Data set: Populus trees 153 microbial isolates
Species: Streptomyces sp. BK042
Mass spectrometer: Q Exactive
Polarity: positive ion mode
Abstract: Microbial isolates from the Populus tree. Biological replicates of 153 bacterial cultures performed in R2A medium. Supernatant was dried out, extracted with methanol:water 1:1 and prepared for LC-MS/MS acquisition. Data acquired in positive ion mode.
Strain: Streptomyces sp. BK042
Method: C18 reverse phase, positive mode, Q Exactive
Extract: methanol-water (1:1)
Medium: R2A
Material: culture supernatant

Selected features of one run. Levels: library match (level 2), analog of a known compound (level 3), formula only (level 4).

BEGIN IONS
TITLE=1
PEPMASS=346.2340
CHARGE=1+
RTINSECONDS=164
116.071 26
125.107 77 C7H13N2+
132.102 118 C6H14NO2+
142.123 353 C8H16NO+
152.107 138 C9H14NO+ (loss of C7H18N2O4)
169.134 138 C9H17N2O+ (loss of C7H15NO4)
186.168 46
187.144 999 C9H19N2O2+ (loss of C7H13NO3)
188.071 66 C11H10NO2+ (loss of C5H22N2O3)
188.148 46
197.129 145 C10H17N2O2+ (loss of C6H15NO3)
215.139 778 C10H19N2O3+ (loss of C6H13NO2)
216.143 49
233.150 581 C10H21N2O4+ (loss of C6H11NO)
234.153 31
243.134 121 C11H19N2O4+ (loss of C5H13NO)
300.086 32
328.223 106 C16H30N3O4+ (loss of H2O)
END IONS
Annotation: Ion C16H32N3O5+, likely [M+H]+ of C16H31N3O5; structure open.

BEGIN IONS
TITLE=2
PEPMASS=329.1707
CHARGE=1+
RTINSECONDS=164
115.039 38
116.071 33
138.091 46 C8H12NO+ (loss of C7H13NO5)
158.097 24
166.086 46 C9H12NO2+ (loss of C6H13NO4)
169.134 73 C9H17N2O+ (loss of C6H8O5)
184.097 744 C9H14NO3+ (loss of C6H11NO3)
185.100 41
197.128 59 C10H17N2O2+ (loss of C5H8O4)
198.076 30
212.092 999 C10H14NO4+ (loss of C5H11NO2)
213.095 63
215.139 142 C10H19N2O3+ (loss of C5H6O3)
229.155 63 C11H21N2O3+ (loss of C4H4O3)
265.155 24
288.084 34
311.160 760 C15H23N2O5+ (loss of H2O)
312.163 57
END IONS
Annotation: Ion C15H25N2O6+, likely [M+H]+ of C15H24N2O6; structure open.
Candidates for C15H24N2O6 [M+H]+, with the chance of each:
- CC(C)C(NC(=O)C1CCCN1C(=O)CCCC(=O)O)C(=O)O (in silico), p=0.21
- none of these, p=0.79

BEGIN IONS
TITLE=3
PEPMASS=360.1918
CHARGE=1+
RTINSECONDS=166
116.071 174 C5H10NO2+
118.086 31
120.081 64 C8H10N+
132.102 107 C6H14NO2+
150.059 31
183.113 58 C9H15N2O2+ (loss of C10H11NO2)
200.092 34
201.123 663 C9H17N2O3+ (loss of C10H9NO)
202.127 24
211.108 51 C10H15N2O3+ (loss of C9H11NO)
212.092 25
217.134 999 C13H17N2O+ (loss of C6H9NO3)
218.137 59
229.118 82 C10H17N2O4+ (loss of C9H9N)
245.129 339 C14H17N2O2+ (loss of C5H9NO2)
246.132 26
263.139 130 C14H19N2O3+ (loss of C5H7NO)
360.193 32 C19H26N3O4+ (precursor)
END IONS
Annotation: Ion C19H26N3O4+, likely [M+H]+ of C19H25N3O4; structure open.
Candidates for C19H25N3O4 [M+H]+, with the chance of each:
- Pro-Phe-Pro, O=C(NC(Cc1ccccc1)C(=O)N1CCCC1C(=O)O)C1CCCN1, p=0.46
- Phe-Pro-Pro, NC(Cc1ccccc1)C(=O)N1CCCC1C(=O)N1CCCC1C(=O)O, p=0.19
- none of these, p=0.35

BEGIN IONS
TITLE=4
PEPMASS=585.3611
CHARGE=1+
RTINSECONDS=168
100.039 69 C4H6NO2+
166.086 63 C9H12NO2+
167.118 41 C9H15N2O+
168.102 168 C9H14NO2+
183.113 135 C9H15N2O2+
185.129 135 C9H17N2O2+
201.123 316 C9H17N2O3+
267.134 440 C13H19N2O4+
283.129 52 C13H19N2O5+
285.145 147 C13H21N2O5+
367.234 89
385.245 999 C18H33N4O5+
386.248 99
401.240 60 C18H33N4O6+ (loss of C9H16N2O2)
403.256 48 C18H35N4O6+ (loss of C9H14N2O2)
467.250 54 C22H35N4O7+ (loss of C5H14N2O)
567.351 55
585.361 835 C27H49N6O8+ (precursor)
END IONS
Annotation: C27H48N6O8, seen as [M+H]+. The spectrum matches dehydroxynocardamine, O=C1CCC(=O)NCCCCCN(O)C(=O)CCC(=O)NCCCCCN(O)C(=O)CCC(=O)NCCCCCN1 (MSI level 2).

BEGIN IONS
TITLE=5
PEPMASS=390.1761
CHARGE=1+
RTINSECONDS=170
103.039 153 C4H7O3+
132.102 120 C6H14NO2+
139.039 178 C7H7O3+
167.034 160 C8H7O4+
169.086 134 C9H13O3+
184.061 164 C8H10NO4+
188.128 120 C9H18NO3+
208.133 771 C12H18NO2+ (loss of C5H10O7)
234.113 150
252.123 999 C13H18NO4+ (loss of C4H10O5)
254.139 148 C13H20NO4+ (loss of C4H8O5)
259.081 263 C11H15O7+ (loss of C6H13NO2)
259.144 117
270.134 453 C13H20NO5+ (loss of C4H8O4)
298.129 141 C14H20NO6+ (loss of C3H8O3)
326.160 248 C16H24NO6+ (loss of CH2O2 + H2O)
328.176 398 C16H26NO6+ (loss of CH2O3)
372.166 723 C17H26NO8+ (loss of H2O)
END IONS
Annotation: The ion is C17H28NO9+.

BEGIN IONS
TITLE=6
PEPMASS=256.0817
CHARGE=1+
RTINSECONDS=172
114.055 49 C5H8NO2+ (loss of C6H6O4)
116.071 39
120.081 10
137.096 40
148.076 10
164.071 18
166.086 113 C9H12NO2+ (loss of C2H2O4)
179.107 11
182.081 12
191.971 11
192.066 15
197.001 12
210.076 999 C10H12NO4+ (loss of CH2O2)
211.080 60
212.092 61 C10H14NO4+ (loss of CO2)
214.988 62
256.082 210 C11H14NO6+ (precursor)
END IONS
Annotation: Ion C11H14NO6+, likely [M+H]+ of C11H13NO6; structure open.

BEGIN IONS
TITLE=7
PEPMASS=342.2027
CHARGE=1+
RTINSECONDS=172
116.071 89 C5H10NO2+
118.086 85 C5H12NO2+
132.102 999 C6H14NO2+
133.105 31
138.091 22
155.118 28
183.113 701 C9H15N2O2+ (loss of C7H13NO3)
183.149 555 C10H19N2O+ (loss of C6H9NO4)
184.116 30
197.128 81 C10H17N2O2+ (loss of C6H11NO3)
197.165 22
211.108 88 C10H15N2O3+ (loss of C6H13NO2)
211.144 183 C11H19N2O2+ (loss of C5H9NO3)
228.121 88
229.155 32
245.186 57 C12H25N2O3+ (loss of C4H3NO2)
280.082 44
325.176 22
END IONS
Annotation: Ion C16H28N3O5+, likely [M+H]+ of C16H27N3O5; structure open.

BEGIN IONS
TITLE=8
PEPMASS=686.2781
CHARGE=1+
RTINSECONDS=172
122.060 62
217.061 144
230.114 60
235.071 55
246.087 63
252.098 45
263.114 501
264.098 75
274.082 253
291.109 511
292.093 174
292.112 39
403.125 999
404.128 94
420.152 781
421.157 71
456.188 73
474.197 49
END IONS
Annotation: Unknown.

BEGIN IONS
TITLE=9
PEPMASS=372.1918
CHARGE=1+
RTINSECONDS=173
120.081 175 C8H10N+
128.071 200 C6H10NO2+
132.081 251 C9H10N+
166.061 21
201.139 999 C13H17N2+ (loss of C7H9NO4)
202.142 71
208.133 27
215.139 37
229.134 508 C14H17N2O+ (loss of C6H9NO3)
230.137 36
235.119 68
252.123 24
257.129 552 C15H17N2O2+ (loss of C5H9NO2)
258.132 46
267.149 26
275.139 285 C15H19N2O3+ (loss of C5H7NO)
276.143 31
372.192 96 C20H26N3O4+ (precursor)
END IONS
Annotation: Ion C20H26N3O4+, likely [M+H]+ of C20H25N3O4; structure open.

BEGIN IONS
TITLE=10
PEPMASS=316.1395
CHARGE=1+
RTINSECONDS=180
132.102 739 C6H14NO2+ (loss of C8H8O5)
139.039 268 C7H7O3+ (loss of C7H15NO4)
153.055 70 C8H9O3+ (loss of C6H13NO4)
167.034 233 C8H7O4+ (loss of C6H15NO3)
182.118 45 C10H16NO2+ (loss of C4H6O5)
183.076 68
184.061 322 C8H10NO4+ (loss of C6H12O3)
185.045 135 C8H9O5+ (loss of C6H13NO2)
202.071 55 C8H12NO5+ (loss of C6H10O2)
206.118 59 C12H16NO2+ (loss of C2H6O5)
224.128 45 C12H18NO3+ (loss of C2H4O4)
234.113 78 C13H16NO3+ (loss of CH6O4)
238.108 50 C12H16NO4+ (loss of C2H6O3)
252.123 999 C13H18NO4+ (loss of CH2O2 + H2O)
270.134 917 C13H20NO5+ (loss of CH2O2)
271.136 56
280.118 84 C14H18NO5+ (loss of 2 H2O)
298.129 155 C14H20NO6+ (loss of H2O)
END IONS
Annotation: Ion C14H22NO7+, likely [M+H]+ of C14H21NO7; structure open.

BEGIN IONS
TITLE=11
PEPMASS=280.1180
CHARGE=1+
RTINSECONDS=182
103.054 24
115.039 123 C5H7O3+ (loss of C9H11NO2)
120.081 959 C8H10N+ (loss of C6H8O5)
121.084 35
131.049 45 C9H7O+ (loss of C5H11NO4)
149.060 23
166.086 447 C9H12NO2+ (loss of C5H6O3)
167.090 18
173.060 20
188.107 14
190.086 23
198.092 23
216.102 999 C13H14NO2+ (loss of CH2O2 + H2O)
217.106 63
234.113 64 C13H16NO3+ (loss of CH2O2)
244.097 149 C14H14NO3+ (loss of 2 H2O)
262.108 174 C14H16NO4+ (loss of H2O)
263.111 12
END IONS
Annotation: Ion C14H18NO5+, likely [M+H]+ of C14H17NO5; structure open.
Candidates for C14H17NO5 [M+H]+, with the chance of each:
- 5-[[(1S)-1-carboxy-2-phenylethyl]amino]-5-oxopentanoic acid, O=C(O)CCCC(=O)NC(Cc1ccccc1)C(=O)O, p=0.14
- CC(CC(=O)NC(Cc1ccccc1)C(=O)O)C(=O)O (in silico), p=0.04
- CC(CC(=O)O)C(=O)NC(Cc1ccccc1)C(=O)O (in silico), p=0.04
- none of these, p=0.78

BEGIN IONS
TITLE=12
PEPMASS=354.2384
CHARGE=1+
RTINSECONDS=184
144.102 13
155.118 18
167.154 999 C10H19N2+ (loss of C8H13NO4)
168.158 48
195.149 597 C11H19N2O+ (loss of C7H13NO3)
196.153 34
201.123 98 C9H17N2O3+ (loss of C9H15NO)
210.076 31
211.144 13
223.144 772 C12H19N2O2+ (loss of C6H13NO2)
224.148 65
229.155 23
241.155 17
257.186 333 C13H25N2O3+ (loss of C5H7NO)
258.190 28
336.228 11
354.239 215 C18H32N3O4+ (precursor)
END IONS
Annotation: Ion C18H32N3O4+, likely [M+H]+ of C18H31N3O4; structure open. Class: Carboxylic acids and derivatives.

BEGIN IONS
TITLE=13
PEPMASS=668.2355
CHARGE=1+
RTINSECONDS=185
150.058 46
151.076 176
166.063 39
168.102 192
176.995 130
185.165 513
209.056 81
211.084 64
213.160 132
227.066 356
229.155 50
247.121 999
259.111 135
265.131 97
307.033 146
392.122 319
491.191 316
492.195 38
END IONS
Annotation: No confident match or formula.

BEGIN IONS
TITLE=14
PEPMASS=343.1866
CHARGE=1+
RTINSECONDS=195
115.039 36
116.071 17
138.091 38
158.097 16
166.086 39
183.149 16
184.097 722 C9H14NO3+ (loss of C7H13NO3)
185.100 37
194.081 14
212.092 999 C10H14NO4+ (loss of C6H13NO2)
213.066 14
213.095 55
229.155 71 C11H21N2O3+ (loss of C5H6O3)
230.158 12
254.139 16
297.181 11
325.176 598 C16H25N2O5+ (loss of H2O)
326.179 54
END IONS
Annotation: Ion C16H27N2O6+, likely [M+H]+ of C16H26N2O6; structure open.
Candidates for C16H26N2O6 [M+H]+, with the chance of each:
- CCC(C)C(NC(=O)C1CCCN1C(=O)CCCC(=O)O)C(=O)O (in silico), p=0.07
- CC(C)CC(NC(=O)C1CCCN1C(=O)CCCC(=O)O)C(=O)O (in silico), p=0.05
- none of these, p=0.88

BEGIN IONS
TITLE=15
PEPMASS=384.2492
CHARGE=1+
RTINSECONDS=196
112.076 999 C6H10NO+
113.079 34
120.081 36
179.154 156 C11H19N2+
191.118 29
197.165 97 C11H21N2O+ (loss of C8H13NO4)
207.149 103 C12H19N2O+ (loss of C7H15NO4)
225.160 624 C12H21N2O2+ (loss of C7H13NO3)
226.164 32
235.144 126 C13H19N2O2+ (loss of C6H15NO3)
245.186 54 C12H25N2O3+ (loss of C7H9NO2)
253.155 206 C13H21N2O3+ (loss of C6H13NO2)
254.159 15
285.121 37
287.197 23
338.243 18
366.238 15
384.249 86 C19H34N3O5+ (precursor)
END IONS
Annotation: Ion C19H34N3O5+, likely [M+H]+ of C19H33N3O5; structure open.

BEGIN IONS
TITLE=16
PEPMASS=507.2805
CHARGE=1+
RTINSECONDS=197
120.081 411 C8H10N+
121.084 20
122.060 17
130.086 27
132.102 17
166.086 26
199.180 72 C11H23N2O+
201.124 22
227.176 79 C12H23N2O2+
229.118 31
233.165 999 C14H21N2O+
234.168 86
247.129 555 C10H19N2O5+
248.133 26
261.160 710 C15H21N2O2+
262.163 84
265.155 17
374.244 18
END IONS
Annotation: The ion is C25H39N4O7+.

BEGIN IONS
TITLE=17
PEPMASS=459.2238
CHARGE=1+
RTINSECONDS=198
118.086 84 C5H12NO2+
156.081 106 C11H10N+
158.097 999 C11H12N+
159.092 59 C10H11N2+
159.100 55
168.081 58 C12H10N+
184.076 58 C12H10NO+
185.107 489 C12H13N2+
196.076 301 C13H10NO+
229.118 116 C10H17N2O4+
257.113 195 C11H17N2O5+
284.124 46 C12H18N3O5+ (loss of C11H13NO)
285.108 252 C12H17N2O6+ (loss of C11H14N2)
314.150 115 C17H20N3O3+ (loss of C6H11NO3)
325.119 86 C18H17N2O4+ (loss of C5H14N2O2)
342.145 189 C18H20N3O4+ (loss of C5H11NO2)
442.197 55 C23H28N3O6+ (loss of NH3)
459.224 60 C23H31N4O6+ (precursor)
END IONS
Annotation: Ion C23H31N4O6+, likely [M+H]+ of C23H30N4O6; structure open.

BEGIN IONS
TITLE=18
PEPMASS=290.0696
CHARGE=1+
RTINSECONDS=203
100.039 85 C4H6NO2+ (loss of C7H10O4S)
104.053 136 C4H10NS+ (loss of C7H6O6)
113.023 98 C5H5O3+ (loss of C6H11NO3S)
114.055 131 C5H8NO2+ (loss of C6H8O4S)
131.016 168 C5H7O2S+ (loss of C6H9NO4)
133.032 389 C5H9O2S+ (loss of C6H7NO4)
142.050 99 C6H8NO3+ (loss of C5H8O3S)
150.059 205 C5H12NO2S+ (loss of C6H4O4)
152.071 99 C8H10NO2+ (loss of C3H6O4S)
169.086 205 C9H13O3+ (loss of C2H3NO3S)
178.050 78 C9H8NO3+ (loss of C2H8O3S)
180.066 72 C9H10NO3+ (loss of C2H6O3S)
196.060 999 C9H10NO4+ (loss of C2H6O2S)
216.050 126 C8H10NO6+ (loss of C3H6S)
224.055 83 C10H10NO5+ (loss of CH6OS)
227.128 78
244.064 284 C10H14NO4S+ (loss of CH2O2)
290.069 79 C11H16NO6S+ (precursor)
END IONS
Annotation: Ion C11H16NO6S+, likely [M+H]+ of C11H15NO6S; structure open.

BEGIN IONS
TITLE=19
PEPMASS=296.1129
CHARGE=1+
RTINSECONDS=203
162.055 25
176.071 13
204.102 24
232.097 118 C13H14NO3+ (loss of CH2O2 + H2O)
250.107 344 C13H16NO4+ (loss of CH2O2)
251.111 21
278.102 999 C14H16NO5+ (loss of H2O)
279.106 70
END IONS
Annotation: Ion C14H18NO6+, likely [M+H]+ of C14H17NO6; structure open.

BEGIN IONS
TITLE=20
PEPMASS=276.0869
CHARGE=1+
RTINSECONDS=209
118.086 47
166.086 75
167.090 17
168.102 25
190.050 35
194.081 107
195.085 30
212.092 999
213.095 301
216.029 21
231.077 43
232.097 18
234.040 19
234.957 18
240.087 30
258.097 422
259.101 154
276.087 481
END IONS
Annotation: Not annotated.
